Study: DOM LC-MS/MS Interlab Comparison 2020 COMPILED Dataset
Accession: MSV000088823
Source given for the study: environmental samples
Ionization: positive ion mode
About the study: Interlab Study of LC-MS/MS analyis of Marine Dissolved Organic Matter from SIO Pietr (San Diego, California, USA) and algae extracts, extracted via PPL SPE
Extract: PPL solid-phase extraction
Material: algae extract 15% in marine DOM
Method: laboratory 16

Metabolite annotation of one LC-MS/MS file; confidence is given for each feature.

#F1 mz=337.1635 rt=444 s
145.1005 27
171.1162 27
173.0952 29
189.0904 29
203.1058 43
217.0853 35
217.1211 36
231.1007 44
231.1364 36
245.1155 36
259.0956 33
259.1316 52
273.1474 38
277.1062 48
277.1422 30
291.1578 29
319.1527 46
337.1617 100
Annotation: Unknown.

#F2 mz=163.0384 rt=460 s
79.0539 5 C6H7+ (C3O3 lost)
91.0538 2 C7H7+ (C2O3 lost)
93.0695 3
95.0487 3
105.0331 25 C7H5O+ (C2H2O2 lost)
105.0695 2
107.0487 3 C7H7O+ (C2O2 lost)
107.0851 8
117.0694 4
121.0643 3
121.1008 4
133.0279 13 C8H5O2+ (CH2O lost)
135.0435 13 C8H7O2+ (CO lost)
135.0798 7
135.1162 2
145.0642 5
145.1005 3
163.0382 100 C9H7O3+ (precursor)
Annotation: Composition C9H7O3+; not identified further. Estimated probability 0.99.

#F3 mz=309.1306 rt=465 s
95.0852 6 C7H11+
109.0643 6 C7H9O+
119.0849 6 C9H11+
123.0798 8 C8H11O+
145.1004 6 C11H13+
161.0952 7 C11H13O+
175.0751 6 C11H11O2+
189.0901 11 C12H13O2+
203.1059 9 C13H15O2+
217.0854 8 C13H13O3+ (CH9NaO3 lost)
217.1215 8 C14H17O2+ (H5NaO4 lost)
221.1147 6 C11H18NaO3+ (C3H4O3 lost)
231.1009 10 C14H15O3+ (H7NaO3 lost)
231.1366 8
249.1096 11 C12H18NaO4+ (C2H4O2 lost)
277.1044 20 C13H18NaO5+ (CH4O lost)
291.1579 7
309.1298 100 C14H22NaO6+ (precursor)
Annotation: Composition C14H22NaO6+; not identified further. Another ion of the same compound would help confirm this. Estimated probability 0.96.

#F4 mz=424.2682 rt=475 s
85.0280 6 C4H5O2+
99.0436 4 C5H7O2+
112.0752 60 C6H10NO+
130.0858 19 C6H12NO2+
175.1108 3
203.1060 2
209.0788 2
221.1160 4 C13H17O3+
265.1425 5 C15H21O4+
321.2047 19 C19H29O4+
329.1357 2
347.1474 2
361.1624 2
375.1410 2
389.1544 2
406.2570 100 C23H36NO5+ (H2O lost)
407.1674 2
424.2735 11
Annotation: C23H38NO6+; most likely C23H37NO6 as [M+H]+. No structure assigned. Estimated probability 0.71.

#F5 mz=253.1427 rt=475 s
95.0851 35 C7H11+
105.0695 37 C8H9+
111.0436 39
119.0851 33 C9H11+
123.0799 95 C8H11O+
147.1162 44 C11H15+
151.0747 59 C9H11O2+
175.1111 40 C12H15O+ (C2H6O3 lost)
179.1058 38 C11H15O2+ (C3H6O2 lost)
189.1266 52 C13H17O+ (CH2O2 + H2O lost)
193.0854 46
193.1216 84 C12H17O2+ (C2H4O2 lost)
195.1006 36 C11H15O3+ (C3H6O lost)
207.1367 47 C13H19O2+ (CH2O2 lost)
217.1213 51 C14H17O2+ (2 H2O lost)
221.1163 61
235.1316 100 C14H19O3+ (H2O lost)
253.1393 81
Annotation: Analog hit: artemisinin | CC1CCC2C(C)C(=O)OC3OC4(C)CCC1C32OO4 | [M+H-H2O]+ | delta -12.0000 | -C. (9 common, 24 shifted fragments) That gives C14H21O4+. Treat the relationship as a lead only.

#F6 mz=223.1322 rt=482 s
81.0695 31 C6H9+
83.0488 27 C5H7O+
93.0695 40 C7H9+
97.0644 34 C6H9O+
107.0850 47 C8H11+
121.1007 34 C9H13+
135.0798 40 C9H11O+ (C4H8O2 lost)
135.1162 40 C10H15+ (C3H4O3 lost)
145.1006 39 C11H13+ (C2H6O3 lost)
149.0954 37 C10H13O+ (C3H6O2 lost)
153.1267 64
159.1161 32 C12H15+ (CH2O2 + H2O lost)
163.0746 57 C10H11O2+ (C3H8O lost)
163.1109 94 C11H15O+ (C2H4O2 lost)
177.1266 89 C12H17O+ (CH2O2 lost)
191.1057 80 C12H15O2+ (CH4O lost)
205.1214 55 C13H17O2+ (H2O lost)
223.1316 100 C13H19O3+ (precursor)
Annotation: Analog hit: Eremofortin B | CC(C)=C1CC2(C)C(=CC1=O)C1OC1C(O)C2C | [M+H]+ | delta -26.0157 | -C2H2. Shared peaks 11, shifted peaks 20. So [M+H]+ of C13H18O3. The link is tentative.

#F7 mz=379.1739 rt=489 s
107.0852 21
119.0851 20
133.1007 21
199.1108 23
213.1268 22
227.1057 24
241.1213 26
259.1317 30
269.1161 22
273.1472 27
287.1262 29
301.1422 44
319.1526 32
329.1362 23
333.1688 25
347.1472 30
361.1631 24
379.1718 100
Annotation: No confident match or formula.

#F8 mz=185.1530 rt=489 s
55.0543 10 C4H7+
67.0541 57 C5H7+
69.0697 26 C5H9+
71.0489 28 C4H7O+
81.0695 28 C6H9+
83.0852 20 C6H11+
85.0644 26 C5H9O+
93.0695 34 C7H9+ (C4H12O2 lost)
95.0851 10 C7H11+ (C4H10O2 lost)
97.1008 11 C7H13+ (C4H8O2 lost)
107.0851 38 C8H11+ (C3H10O2 lost)
109.1008 100 C8H13+ (C3H8O2 lost)
111.0800 8 C7H11O+ (C4H10O lost)
121.1007 17 C9H13+ (C2H8O2 lost)
123.1163 10 C9H15+ (C2H6O2 lost)
125.0956 8 C8H13O+ (C3H8O lost)
149.1319 37 C11H17+ (2 H2O lost)
185.1528 49 C11H21O2+ (precursor)
Annotation: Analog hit: 3-hydroxy-4-decenoic acid | CCCCCC=CC(O)CC(=O)O | [M+H-H2O]+ | delta +16.0313 | +CH4. (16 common, 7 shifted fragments) Ion formula C11H21O2+. The scaffold is a hypothesis.

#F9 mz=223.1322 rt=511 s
81.0695 40 C6H9+
93.0695 30 C7H9+
95.0851 46 C7H11+
107.0851 53 C8H11+
121.1007 49 C9H13+
131.0850 29 C10H11+ (C3H8O3 lost)
135.0799 33 C9H11O+ (C4H8O2 lost)
135.1162 39 C10H15+ (C3H4O3 lost)
145.1006 37 C11H13+ (C2H6O3 lost)
149.0228 32
149.0955 54 C10H13O+ (C3H6O2 lost)
149.1318 28 C11H17+ (C2H2O3 lost)
163.0747 31 C10H11O2+ (C3H8O lost)
163.1110 100 C11H15O+ (C2H4O2 lost)
173.1317 37
191.1059 59 C12H15O2+ (CH4O lost)
205.1215 27 C13H17O2+ (H2O lost)
223.1317 78 C13H19O3+ (precursor)
Annotation: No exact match. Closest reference: Eremofortin B, CC(C)=C1CC2(C)C(=CC1=O)C1OC1C(O)C2C ([M+H]+ 249.1485), shifted by -26.0157 (-C2H2). (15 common, 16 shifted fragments) So [M+H]+ of C13H18O3. The link is tentative.

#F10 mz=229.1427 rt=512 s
67.0542 6 C5H7+
81.0696 7 C6H9+
91.0537 14 C7H7+
93.0694 8 C7H9+
105.0696 8 C8H9+
107.0851 15 C8H11+
109.1008 26 C8H13+
119.0851 12 C9H11+
123.1163 9 C9H15+
133.1007 100 C10H13+ (C2H8O4 lost)
137.0955 6
143.0850 7 C11H11+ (CH10O4 lost)
151.1112 70 C10H15O+ (C2H6O3 lost)
161.0955 31 C11H13O+ (CH8O3 lost)
179.1060 37 C11H15O2+ (CH6O2 lost)
197.1164 9 C11H17O3+ (CH4O lost)
211.1318 17
215.1270 98 C11H19O4+ (CH2 lost)
Annotation: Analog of 10-Methoxy-10-oxodecanoic acid (COC(=O)CCCCCCCCC(=O)O); mass difference +12.0000, +C. (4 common, 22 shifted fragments) That gives C12H20O4 ([M+H]+). The formula is firmer than the structure.

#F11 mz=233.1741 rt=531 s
57.0700 100 C4H9+
99.1164 7 C7H15+
105.0695 8 C8H9+
119.0852 7 C9H11+
131.0851 9 C10H11+
145.1007 17 C11H13+ (CH12O4 lost)
159.0799 11
159.1162 16
171.1373 45 C10H19O2+ (C2H6O2 lost)
173.0594 8
173.0955 20
173.1319 14
177.0904 9
187.1111 10
187.1472 8
205.1215 9
215.1064 7
215.1420 7
Annotation: C12H25O4+; most likely C12H24O4 as [M+H]+. No structure assigned. Estimated probability 0.96.

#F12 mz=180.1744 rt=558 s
55.0544 4 C4H7+
57.0701 13 C4H9+
58.0734 6
69.0698 4 C5H9+
79.0540 4 C6H7+
81.0697 9 C6H9+ (C6H13N lost)
84.0806 5 C5H10N+ (C7H12 lost)
93.0696 6 C7H9+ (C5H13N lost)
95.0854 7 C7H11+ (C5H11N lost)
96.0805 5 C6H10N+ (C6H12 lost)
97.1011 4 C7H13+ (C5H9N lost)
107.0853 9 C8H11+ (C4H11N lost)
110.0964 4 C7H12N+ (C5H10 lost)
121.1010 6 C9H13+ (C3H9N lost)
124.1118 5 C8H14N+ (C4H8 lost)
149.0231 4
163.1477 7 C12H19+ (NH3 lost)
180.1742 100 C12H22N+ (precursor)
Annotation: Composition C12H22N+; not identified further. Estimated probability 0.97.

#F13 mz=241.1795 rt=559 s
67.0542 53 C5H7+
69.0698 56 C5H9+
81.0697 95 C6H9+
83.0853 91 C6H11+
93.0696 54 C7H9+
95.0853 82 C7H11+
97.1009 59 C7H13+
107.0853 85 C8H11+
111.0438 93 C6H7O2+
111.0802 46 C7H11O+
121.1009 81 C9H13+
135.1165 51 C10H15+
153.1270 76 C10H17O+ (C4H8O2 lost)
163.1113 73 C11H15O+ (C3H10O2 lost)
163.1477 89 C12H19+ (C2H6O3 lost)
181.1218 100 C11H17O2+ (C3H8O lost)
191.1062 57
227.1272 55
Annotation: Level 3: related to the [M+H-H2O]+ ion of 12-Hydroxy lauric acid, O=C(O)CCCCCCCCCCCO, with +C2H2O (+42.0106 Da). (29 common, 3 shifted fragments) That gives C14H25O3+. The link is tentative.

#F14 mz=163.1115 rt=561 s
67.0542 12 C5H7+ (C6H8O lost)
69.0699 9 C5H9+ (C6H6O lost)
79.0541 21 C6H7+ (C5H8O lost)
81.0697 18 C6H9+ (C5H6O lost)
91.0540 12 C7H7+ (C4H8O lost)
93.0697 36 C7H9+ (C4H6O lost)
105.0332 10
105.0696 8 C8H9+ (C3H6O lost)
107.0489 8 C7H7O+ (C4H8 lost)
107.0853 33 C8H11+ (C3H4O lost)
117.0696 9 C9H9+ (C2H6O lost)
119.0853 14 C9H11+ (C2H4O lost)
121.0646 10 C8H9O+ (C3H6 lost)
121.1009 26 C9H13+ (C2H2O lost)
135.0802 13 C9H11O+ (C2H4 lost)
135.1165 21 C10H15+ (CO lost)
145.1009 24 C11H13+ (H2O lost)
163.1113 100 C11H15O+ (precursor)
Annotation: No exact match. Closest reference: Dihydrojasmonic Acid, CCCCCC1C(=O)CCC1CC(=O)O ([M+H-2H2O]+ 177.1274), shifted by -14.0157 (-CH2). (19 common, 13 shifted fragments) Ion formula C11H15O+. The scaffold is a hypothesis. Co-elutes with F13, which gives this ion as a fragment: possibly formed in the source.

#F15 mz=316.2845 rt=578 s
56.0497 3
57.0701 42 C4H9+
70.0651 12 C4H8N+
71.0855 33 C5H11+
74.0599 10 C3H8NO+
85.1010 21 C6H13+
88.0755 57 C4H10NO+
102.0912 3
106.0861 100 C4H12NO2+
116.0704 3
134.0811 6 C5H12NO3+
256.2630 19 C16H34NO+ (C2H4O2 lost)
298.3094 3
316.2837 68 C18H38NO3+ (precursor)
Annotation: C18H38NO3+; most likely C18H37NO3 as [M+H]+. No structure assigned. Estimated probability 0.71.
Chance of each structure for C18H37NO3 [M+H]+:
N,N-bis(2-hydroxyethyl)tetradecanamide, CCCCCCCCCCCCCC(=O)N(CCO)CCO, p=0.16
not listed, p=0.84

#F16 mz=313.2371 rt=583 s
57.0701 16 C4H9+
69.0699 25 C5H9+
81.0697 19 C6H9+
83.0854 34 C6H11+
95.0853 40 C7H11+
107.0853 20 C8H11+
109.1010 100 C8H13+
111.0438 17
115.0751 15 C6H11O2+
121.1009 18 C9H13+
123.1165 35 C9H15+
127.1114 15 C8H15O+
135.1166 22 C10H15+
143.1064 15 C8H15O2+
149.1323 19 C11H17+
151.1478 17 C11H19+
191.1790 14
231.2102 22
Annotation: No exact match. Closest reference: FA 16:1 ([M+H]+ 255.2319), shifted by +58.0055 (+C2H2O2). 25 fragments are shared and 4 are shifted. Likely C18H32O4, observed as [M+H]+. Treat the relationship as a lead only.

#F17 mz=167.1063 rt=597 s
55.0545 8 C4H7+
67.0543 14 C5H7+
69.0699 19 C5H9+ (C5H6O2 lost)
79.0541 35 C6H7+ (C4H8O2 lost)
81.0697 12 C6H9+ (C4H6O2 lost)
83.0489 16 C5H7O+ (C5H8O lost)
93.0697 47 C7H9+ (C3H6O2 lost)
95.0853 16 C7H11+ (C3H4O2 lost)
97.0646 10 C6H9O+ (C4H6O lost)
107.0853 35 C8H11+ (C2H4O2 lost)
111.0802 8 C7H11O+ (C3H4O lost)
121.1009 100 C9H13+ (CH2O2 lost)
123.0802 11 C8H11O+ (C2H4O lost)
131.0852 15 C10H11+ (2 H2O lost)
139.1114 13
149.0957 19 C10H13O+ (H2O lost)
149.1322 7
167.1062 18 C10H15O2+ (precursor)
Annotation: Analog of FA 9:2; mass difference +12.0000, +C. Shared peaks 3, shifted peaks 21. That gives C10H14O2 ([M+H]+). The scaffold is a hypothesis.

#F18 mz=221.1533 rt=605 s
67.0542 42 C5H7+
81.0697 66 C6H9+
93.0697 59 C7H9+
95.0853 83 C7H11+
105.0697 35 C8H9+
107.0853 30 C8H11+
109.1010 40 C8H13+
119.0853 77 C9H11+
121.1009 29 C9H13+
123.0802 26 C8H11O+ (C6H10O lost)
133.1009 46 C10H13+ (C4H8O2 lost)
137.0958 28 C9H13O+ (C5H8O lost)
147.1166 46 C11H15+ (C3H6O2 lost)
161.1321 46 C12H17+ (C2H4O2 lost)
175.1478 74 C13H19+ (CH2O2 lost)
193.1584 36 C13H21O+ (CO lost)
203.1426 41 C14H19O+ (H2O lost)
221.1528 100 C14H21O2+ (precursor)
Annotation: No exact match. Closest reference: 5-hydroxyculmorin, CC1(C)C(O)CCC2(C)C3C(O)CC2(C)C(O)C31 ([M+H-2H2O]+ 219.1743), shifted by +1.9793 (+O -CH2). 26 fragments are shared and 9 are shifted. That gives C14H21O2+. The link is tentative.

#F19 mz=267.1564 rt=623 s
57.0701 7 C4H9+
69.0698 10 C5H9+
81.0697 9 C6H9+
83.0852 8 C6H11+
95.0853 11 C7H11+
98.9839 100
99.0805 6 C6H11O+
109.1009 10 C8H13+
119.0852 7 C9H11+
133.1009 11 C10H13+
137.0958 7 C9H13O+
151.1115 10 C10H15O+
155.0462 7
189.1632 12
207.1747 7
235.1687 22
249.1841 9
267.1564 56 C13H24NaO4+ (precursor)
Annotation: Composition C13H24NaO4+; not identified further. Another ion of the same compound would help confirm this. Estimated probability 0.96.

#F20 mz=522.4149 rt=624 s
70.0651 2
85.0281 3 C4H5O2+
88.0754 7 C4H10NO+
99.0438 4 C5H7O2+
102.0910 4 C5H12NO+
109.1006 1
128.0468 2
175.1115 2
193.1215 1
203.1065 1
209.0804 2
221.1168 2
228.2316 68 C14H30NO+
246.2425 1
265.1429 3 C15H21O4+
321.2051 15 C19H29O4+
504.4044 4 C31H54NO4+ (H2O lost)
522.4139 100 C31H56NO5+ (precursor)
Annotation: Ion formula probably C31H56NO5+. Estimated probability 0.64.

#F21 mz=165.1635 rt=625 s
55.0544 6 C4H7+
67.0542 32 C5H7+ (C7H14 lost)
69.0698 6 C5H9+ (C7H12 lost)
79.0540 5 C6H7+ (C6H14 lost)
81.0697 71 C6H9+ (C6H12 lost)
83.0853 5 C6H11+ (C6H10 lost)
93.0696 5 C7H9+ (C5H12 lost)
95.0489 9
95.0852 100 C7H11+ (C5H10 lost)
105.0696 6
107.0852 5 C8H11+ (C4H10 lost)
109.1009 73 C8H13+ (C4H8 lost)
119.0852 8
121.1008 6 C9H13+ (C3H8 lost)
123.1164 20 C9H15+ (C3H6 lost)
137.0958 5
147.1165 11
165.1633 20 C12H21+ (precursor)
Annotation: Composition C12H21+; not identified further. Estimated probability 1.00.

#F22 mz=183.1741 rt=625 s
55.0544 20 C4H7+
57.0337 14 C3H5O+
57.0700 15 C4H9+
67.0542 20 C5H7+
69.0698 42 C5H9+
71.0490 16 C4H7O+
81.0697 49 C6H9+
83.0853 51 C6H11+
85.0646 10 C5H9O+ (C7H14 lost)
95.0853 100 C7H11+ (C5H12O lost)
97.1010 10 C7H13+ (C5H10O lost)
99.0802 10 C6H11O+ (C6H12 lost)
109.1009 67 C8H13+ (C4H10O lost)
113.9633 20
123.0802 10
123.1165 23 C9H15+ (C3H8O lost)
155.9742 13
165.1633 18 C12H21+ (H2O lost)
Annotation: C12H23O+; most likely C12H22O as [M+H]+. No structure assigned. Estimated probability 0.72.

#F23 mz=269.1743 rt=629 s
55.0545 35 C4H7+
57.0701 100 C4H9+
67.0543 47 C5H7+
69.0698 77 C5H9+
71.0854 34 C5H11+
81.0697 79 C6H9+
83.0853 61 C6H11+
93.0697 40 C7H9+
95.0853 92 C7H11+
97.1009 45 C7H13+
107.0852 60 C8H11+
109.1011 62 C8H13+
121.1007 64 C9H13+
135.1166 54 C10H15+
149.1318 42 C11H17+
209.1323 34
223.1476 42
251.2008 32
Annotation: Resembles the [M+H-H2O]+ spectrum of Dodecanedioic acid (O=C(O)CCCCCCCCCCC(=O)O, m/z 213.1485); the precursor differs by +C3H4O. 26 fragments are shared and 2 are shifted. That gives C15H25O4+. The scaffold is a hypothesis.

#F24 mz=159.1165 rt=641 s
55.9346 3
67.0542 3 C5H7+ (C7H8 lost)
79.0541 4 C6H7+ (C6H8 lost)
81.0697 5 C6H9+ (C6H6 lost)
91.0540 8 C7H7+ (C5H8 lost)
93.0698 3 C7H9+ (C5H6 lost)
105.0697 10 C8H9+ (C4H6 lost)
117.0696 34 C9H9+ (C3H6 lost)
125.9608 1
128.9504 3
129.0694 1
131.0853 45 C10H11+ (C2H4 lost)
135.9450 1
144.0932 2
146.9610 3
153.9553 1
157.1010 2
159.1164 100 C12H15+ (precursor)
Annotation: Composition C12H15+; not identified further. Estimated probability 1.00.

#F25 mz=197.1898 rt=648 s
55.0545 25 C4H7+
57.0337 76 C3H5O+
57.0701 88 C4H9+
67.0542 33 C5H7+
69.0699 43 C5H9+
71.0491 48 C4H7O+
71.0855 21 C5H11+
81.0697 67 C6H9+
83.0853 39 C6H11+
85.0646 100 C5H9O+
95.0853 89 C7H11+
97.1010 29 C7H13+
99.0802 22 C6H11O+ (C7H14 lost)
109.1010 74 C8H13+ (C5H12O lost)
119.0854 16
123.1165 50 C9H15+ (C4H10O lost)
137.1322 21 C10H17+ (C3H8O lost)
179.1789 21 C13H23+ (H2O lost)
Annotation: Composition C13H25O+; not identified further. Estimated probability 1.00.

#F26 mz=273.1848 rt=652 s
81.0697 33 C6H9+
93.0696 24 C7H9+
95.0853 46 C7H11+
107.0853 35 C8H11+
109.1010 21 C8H13+
119.0854 18 C9H11+
121.1010 19 C9H13+
131.0853 18 C10H11+
133.1010 25 C10H13+
149.1322 36 C11H17+
161.0957 38 C11H13O+
163.1477 55 C12H19+
173.1321 37 C13H17+
191.1426 63 C13H19O+ (C5H6O lost)
223.1687 35 C14H23O2+ (C4H2 lost)
245.1895 22 C17H25O+ (CO lost)
255.1737 35 C18H23O+ (H2O lost)
273.1848 100 C18H25O2+ (precursor)
Annotation: Composition C18H25O2+; not identified further. Estimated probability 1.00.

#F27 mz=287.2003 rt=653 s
117.0697 28 C9H9+
119.0852 16 C9H11+
131.0853 26 C10H11+
143.0853 16 C11H11+
145.1008 22 C11H13+
157.1010 18 C12H13+
159.1165 29 C12H15+
171.1163 23 C13H15+
173.1322 21 C13H17+
180.0804 48
181.0878 31
185.1320 16 C14H17+
211.1476 17 C16H19+ (C3H8O2 lost)
213.1633 74 C16H21+ (C3H6O2 lost)
227.1790 29 C17H23+ (C2H4O2 lost)
237.1634 23 C18H21+ (CH6O2 lost)
255.1736 32 C18H23O+ (CH4O lost)
287.1997 100 C19H27O2+ (precursor)
Annotation: Composition C19H27O2+; not identified further. Estimated probability 1.00.

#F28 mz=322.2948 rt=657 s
57.0701 30 C4H9+
71.0855 54 C5H11+
81.0697 8 C6H9+
83.0853 7 C6H11+
85.1010 19 C6H13+
89.0595 100
97.1010 16 C7H13+
99.0802 29 C6H11O+
107.0853 12 C8H11+
125.0959 22 C8H13O+
133.0857 23
135.0800 8
151.0962 64 C6H15O4+
164.1066 25
192.1379 63
203.1273 15
290.2108 37
305.2682 13 C17H37O4+ (NH3 lost)
Annotation: C17H40NO4+; most likely C17H36O4 as [M+NH4]+. No structure assigned. Class: Organooxygen compounds. Estimated probability 0.95.

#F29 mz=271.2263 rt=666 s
57.0701 34 C4H9+
69.0699 46 C5H9+
71.0855 30 C5H11+
81.0697 49 C6H9+
83.0853 38 C6H11+
85.0646 43 C5H9O+
95.0853 61 C7H11+
97.1010 51 C7H13+
99.0802 40 C6H11O+
109.1010 45 C8H13+
111.1166 26 C8H15+
113.0959 28 C7H13O+
121.1009 27 C9H13+
123.1165 41 C9H15+
193.1950 27
203.1792 41
211.2052 24
257.2106 100
Annotation: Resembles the [M+H-H2O]+ spectrum of FA 18:1;O2 (m/z 297.2424); the precursor differs by -C2H2. 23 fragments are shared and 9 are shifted. Ion formula C16H31O3+. The formula is firmer than the structure.
